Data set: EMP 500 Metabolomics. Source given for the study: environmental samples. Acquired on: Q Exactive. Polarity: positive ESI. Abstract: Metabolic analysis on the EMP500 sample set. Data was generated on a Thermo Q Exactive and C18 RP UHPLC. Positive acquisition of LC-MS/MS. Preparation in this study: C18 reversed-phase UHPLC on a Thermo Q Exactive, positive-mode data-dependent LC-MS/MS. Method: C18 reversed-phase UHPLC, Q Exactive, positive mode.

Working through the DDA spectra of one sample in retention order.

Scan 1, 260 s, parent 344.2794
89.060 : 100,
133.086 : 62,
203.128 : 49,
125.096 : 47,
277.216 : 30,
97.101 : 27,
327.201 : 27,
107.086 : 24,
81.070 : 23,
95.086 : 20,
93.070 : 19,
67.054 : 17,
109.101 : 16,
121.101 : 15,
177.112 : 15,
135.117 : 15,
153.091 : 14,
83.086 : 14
Main product ions: 277.216 C18H29O2+, 203.128 C10H19O4+, 125.096 C8H13O+, 107.086 C8H11+, 97.101 C7H13+, 81.070 C6H9+. C19H38NO4+; most likely C19H34O4 as [M+NH4]+. No structure assigned. (p = 0.90)

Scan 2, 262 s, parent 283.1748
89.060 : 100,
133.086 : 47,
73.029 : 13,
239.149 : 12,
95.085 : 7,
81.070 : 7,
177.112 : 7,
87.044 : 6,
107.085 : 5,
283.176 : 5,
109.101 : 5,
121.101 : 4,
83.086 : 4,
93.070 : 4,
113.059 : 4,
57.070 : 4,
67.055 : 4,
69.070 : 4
Assigned ions: 133.086 C6H13O3+, 89.060 C4H9O2+. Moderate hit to Hexaethylene glycol, C(COCCOCCOCCO)OCCOCCO; C12H26O7 as [M+H]+. The formula is firmer than the structure. Belongs to Organic oxygen compounds > Organooxygen compounds.

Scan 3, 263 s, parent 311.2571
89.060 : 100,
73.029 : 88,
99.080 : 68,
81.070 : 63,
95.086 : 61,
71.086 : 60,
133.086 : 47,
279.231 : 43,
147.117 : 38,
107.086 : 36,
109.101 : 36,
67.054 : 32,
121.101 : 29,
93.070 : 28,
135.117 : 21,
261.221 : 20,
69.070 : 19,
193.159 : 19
Assigned ions: 99.080 C6H11O+, 73.029 C3H5O2+. The ion is C19H35O3+. (p = 0.99)

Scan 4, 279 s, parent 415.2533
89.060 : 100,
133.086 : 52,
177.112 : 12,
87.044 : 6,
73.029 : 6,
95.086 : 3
Formula C18H38O10, ion [M+H]+. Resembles Nonaethylene glycol (OCCOCCOCCOCCOCCOCCOCCOCCOCCO) but not peak for peak; possibly an isomer.

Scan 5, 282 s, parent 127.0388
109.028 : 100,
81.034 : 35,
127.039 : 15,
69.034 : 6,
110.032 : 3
Fragment formulas: 109.028 C6H5O2+, 81.034 C5H5O+, 69.034 C4H5O+. The ion is C6H7O3+. (p = 1.00)

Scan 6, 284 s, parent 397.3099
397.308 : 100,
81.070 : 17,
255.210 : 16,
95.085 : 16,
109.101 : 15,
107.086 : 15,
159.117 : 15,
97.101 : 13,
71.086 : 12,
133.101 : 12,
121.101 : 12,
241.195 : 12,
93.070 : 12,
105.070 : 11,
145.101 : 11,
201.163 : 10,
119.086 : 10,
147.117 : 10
Fragment formulas: 255.210 C19H27+, 81.070 C6H9+. The ion is C27H41O2+. Class: Steroids and steroid derivatives. (p = 0.97).
Possible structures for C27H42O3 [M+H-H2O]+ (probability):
  CC(CCCC(C)C1CCC2C3=CC=C4CC(O)CCC4(C)C3CCC21C)C(=O)O 0.30
  CC(C(=O)OC1CCC2C3CCC4CC(=O)CCC4(C)C3CCC12C)C1CCCC1 0.04
  none of these 0.66

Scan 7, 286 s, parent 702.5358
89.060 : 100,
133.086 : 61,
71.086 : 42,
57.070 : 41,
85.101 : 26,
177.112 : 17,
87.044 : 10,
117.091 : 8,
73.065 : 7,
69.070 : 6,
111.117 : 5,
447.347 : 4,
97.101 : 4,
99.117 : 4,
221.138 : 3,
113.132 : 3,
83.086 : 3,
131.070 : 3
C35H76NO12+; most likely C35H72O12 as [M+NH4]+. No structure assigned. Class: Organooxygen compounds. (p = 0.96).
Possible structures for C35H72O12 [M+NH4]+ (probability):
  CCCCCCCCCCCCCOCCOCCOCCOCCOCCOCCOCCOCCOCCOCCOCCO 0.30
  CC(C)CCCCCCCCCCOCCOCCOCCOCCOCCOCCOCCOCCOCCOCCOCCO 0.08
  none of these 0.62

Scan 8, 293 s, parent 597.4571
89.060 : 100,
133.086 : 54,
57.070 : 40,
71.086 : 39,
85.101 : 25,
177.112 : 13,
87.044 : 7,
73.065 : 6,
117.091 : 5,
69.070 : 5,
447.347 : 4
C31H65O10+; most likely C31H64O10 as [M+H]+. No structure assigned. Class: Organooxygen compounds. (p = 0.99).
Possible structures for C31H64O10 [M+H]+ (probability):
  CCCCCCCCCCCCCOCCOCCOCCOCCOCCOCCOCCOCCOCCO 0.29
  CC(C)CCCCCCCCCCOCCOCCOCCOCCOCCOCCOCCOCCOCCO 0.06
  CCCCCCCCCCC(C)COCCOCCOCCOCCOCCOCCOCCOCCOCCO 0.03
  none of these 0.62

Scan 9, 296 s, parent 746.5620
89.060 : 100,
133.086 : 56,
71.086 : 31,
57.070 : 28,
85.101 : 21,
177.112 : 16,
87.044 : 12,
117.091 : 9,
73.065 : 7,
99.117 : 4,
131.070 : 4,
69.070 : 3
Assigned ions: 133.086 C6H13O3+, 89.060 C4H9O2+. C37H80NO13+; most likely C37H76O13 as [M+NH4]+. No structure assigned. Class: Organooxygen compounds. (p = 0.98).
Possible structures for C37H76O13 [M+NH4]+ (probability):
  CCCCCCCCCCCCCOCCOCCOCCOCCOCCOCCOCCOCCOCCOCCOCCOCCO 0.30
  CC(C)CCCCCCCCCCOCCOCCOCCOCCOCCOCCOCCOCCOCCOCCOCCOCCO 0.06
  none of these 0.64

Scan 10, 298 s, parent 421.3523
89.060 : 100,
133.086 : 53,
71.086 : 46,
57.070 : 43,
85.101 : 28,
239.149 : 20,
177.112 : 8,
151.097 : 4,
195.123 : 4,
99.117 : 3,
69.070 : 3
Peaks explained: 239.149 C10H23O6+, 85.101 C6H13+, 71.086 C5H11+, 57.070 C4H9+. C23H49O6+; most likely C23H48O6 as [M+H]+. No structure assigned. Class: Organooxygen compounds. (p = 0.98).
Possible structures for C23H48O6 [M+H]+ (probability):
  2-[2-[2-[2-(2-tridecoxyethoxy)ethoxy]ethoxy]ethoxy]ethanol, CCCCCCCCCCCCCOCCOCCOCCOCCOCCO 0.48
  none of these 0.52

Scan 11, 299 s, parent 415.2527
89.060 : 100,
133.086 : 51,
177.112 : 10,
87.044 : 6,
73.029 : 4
Main product ions: 133.086 C6H13O3+, 89.060 C4H9O2+. Level 3: C18H38O10 | [M+H]+ | Nonaethylene glycol or isomer | OCCOCCOCCOCCOCCOCCOCCOCCOCCO

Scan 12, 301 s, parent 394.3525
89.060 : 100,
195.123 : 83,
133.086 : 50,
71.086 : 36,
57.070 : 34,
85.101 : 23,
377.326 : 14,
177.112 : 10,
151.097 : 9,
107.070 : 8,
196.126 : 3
Main product ions: 195.123 C8H19O5+, 71.086 C5H11+. C21H48NO5+; most likely C21H44O5 as [M+NH4]+. No structure assigned. Class: Organooxygen compounds. (p = 0.99).
Possible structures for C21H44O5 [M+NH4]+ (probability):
  2-[2-[2-(2-tridecoxyethoxy)ethoxy]ethoxy]ethanol, CCCCCCCCCCCCCOCCOCCOCCOCCO 0.30
  2-[2-[2-[2-(11-methyldodecoxy)ethoxy]ethoxy]ethoxy]ethanol, CC(C)CCCCCCCCCCOCCOCCOCCOCCO 0.05
  none of these 0.65

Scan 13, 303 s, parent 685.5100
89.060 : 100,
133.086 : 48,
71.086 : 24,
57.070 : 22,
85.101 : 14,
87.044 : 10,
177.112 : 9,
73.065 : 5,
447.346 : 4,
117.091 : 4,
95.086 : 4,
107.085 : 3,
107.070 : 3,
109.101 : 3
Main product ions: 133.086 C6H13O3+, 89.060 C4H9O2+, 71.086 C5H11+. C35H73O12+; most likely C35H72O12 as [M+H]+. No structure assigned. Class: Organooxygen compounds. (p = 0.97).
Possible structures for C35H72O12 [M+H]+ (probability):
  CCCCCCCCCCCCCOCCOCCOCCOCCOCCOCCOCCOCCOCCOCCOCCO 0.30
  CC(C)CCCCCCCCCCOCCOCCOCCOCCOCCOCCOCCOCCOCCOCCOCCO 0.09
  CCCCCCC(C)CCCCCOCCOCCOCCOCCOCCOCCOCCOCCOCCOCCOCCO (in silico) 0.03
  none of these 0.58

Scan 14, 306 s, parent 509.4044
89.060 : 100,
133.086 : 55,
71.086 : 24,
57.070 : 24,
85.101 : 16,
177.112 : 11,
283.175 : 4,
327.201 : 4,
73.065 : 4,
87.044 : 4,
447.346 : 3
Peaks explained: 283.175 C12H27O7+, 85.101 C6H13+, 71.086 C5H11+, 57.070 C4H9+. C27H57O8+; most likely C27H56O8 as [M+H]+. No structure assigned. Class: Organooxygen compounds. (p = 0.99).
Possible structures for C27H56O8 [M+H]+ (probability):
  CCCCCCCCCCCCCOCCOCCOCCOCCOCCOCCOCCO 0.30
  CC(C)CCCCCCCCCCOCCOCCOCCOCCOCCOCCOCCO 0.10
  none of these 0.60

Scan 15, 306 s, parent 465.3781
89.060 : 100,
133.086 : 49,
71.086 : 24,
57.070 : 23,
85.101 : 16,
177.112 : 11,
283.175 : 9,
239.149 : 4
Fragment formulas: 283.175 C12H27O7+, 85.101 C6H13+, 71.086 C5H11+, 57.070 C4H9+. C25H53O7+; most likely C25H52O7 as [M+H]+. No structure assigned. Class: Organooxygen compounds. (p = 0.97).
Possible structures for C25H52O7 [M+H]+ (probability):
  CCCCCCCCCCCCCOCCOCCOCCOCCOCCOCCO 0.30
  CC(C)CCCCCCCCCCOCCOCCOCCOCCOCCOCCO 0.12
  none of these 0.58

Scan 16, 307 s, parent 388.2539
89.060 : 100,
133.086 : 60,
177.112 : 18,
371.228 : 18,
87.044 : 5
Main product ions: 371.228 C16H35O9+, 177.112 C8H17O4+, 133.086 C6H13O3+, 89.060 C4H9O2+. C16H34O9, seen as [M+NH4]+; assigned to Octaethylene glycol, OCCOCCOCCOCCOCCOCCOCCOCCO. Class: Organooxygen compounds. (p = 0.90).
Possible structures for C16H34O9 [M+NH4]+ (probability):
  Octaethylene glycol, OCCOCCOCCOCCOCCOCCOCCOCCO 0.90
  none of these 0.10

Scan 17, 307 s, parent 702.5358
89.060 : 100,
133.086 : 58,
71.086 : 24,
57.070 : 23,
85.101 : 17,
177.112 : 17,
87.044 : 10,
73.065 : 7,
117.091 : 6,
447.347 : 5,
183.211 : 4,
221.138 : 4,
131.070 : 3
Fragment formulas: 133.086 C6H13O3+, 89.060 C4H9O2+, 71.086 C5H11+. C35H76NO12+; most likely C35H72O12 as [M+NH4]+. No structure assigned. Class: Organooxygen compounds. (p = 0.96).
Possible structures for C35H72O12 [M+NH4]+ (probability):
  CCCCCCCCCCCCCOCCOCCOCCOCCOCCOCCOCCOCCOCCOCCOCCO 0.30
  CC(C)CCCCCCCCCCOCCOCCOCCOCCOCCOCCOCCOCCOCCOCCOCCO 0.08
  none of these 0.62

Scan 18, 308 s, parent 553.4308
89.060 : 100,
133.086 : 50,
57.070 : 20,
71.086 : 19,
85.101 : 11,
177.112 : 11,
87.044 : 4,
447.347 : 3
Assigned ions: 133.086 C6H13O3+, 89.060 C4H9O2+. C29H61O9+; most likely C29H60O9 as [M+H]+. No structure assigned. Class: Organooxygen compounds. (p = 0.98).
Possible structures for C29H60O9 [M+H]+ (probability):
  CCCCCCCCCCCCCOCCOCCOCCOCCOCCOCCOCCOCCO 0.27
  CCCCCCC(C)CCCCCOCCOCCOCCOCCOCCOCCOCCOCCO (in silico) 0.03
  none of these 0.70

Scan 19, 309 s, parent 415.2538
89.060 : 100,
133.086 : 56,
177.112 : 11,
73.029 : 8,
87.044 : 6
Main product ions: 177.112 C8H17O4+, 133.086 C6H13O3+, 89.060 C4H9O2+, 87.044 C4H7O2+. Level 3: C18H38O10 | [M+H]+ | Nonaethylene glycol or isomer | OCCOCCOCCOCCOCCOCCOCCOCCOCCO. (Organic oxygen compounds / Organooxygen compounds)

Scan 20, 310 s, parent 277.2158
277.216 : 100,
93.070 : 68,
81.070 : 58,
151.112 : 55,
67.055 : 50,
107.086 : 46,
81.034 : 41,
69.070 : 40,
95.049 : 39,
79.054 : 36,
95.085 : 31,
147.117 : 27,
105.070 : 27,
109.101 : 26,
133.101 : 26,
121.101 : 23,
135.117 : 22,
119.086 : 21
Fragment formulas: 151.112 C10H15O+, 93.070 C7H9+, 81.070 C6H9+, 67.055 C5H7+. The ion is C18H29O2+. Possibly formed in the source. (p = 1.00)
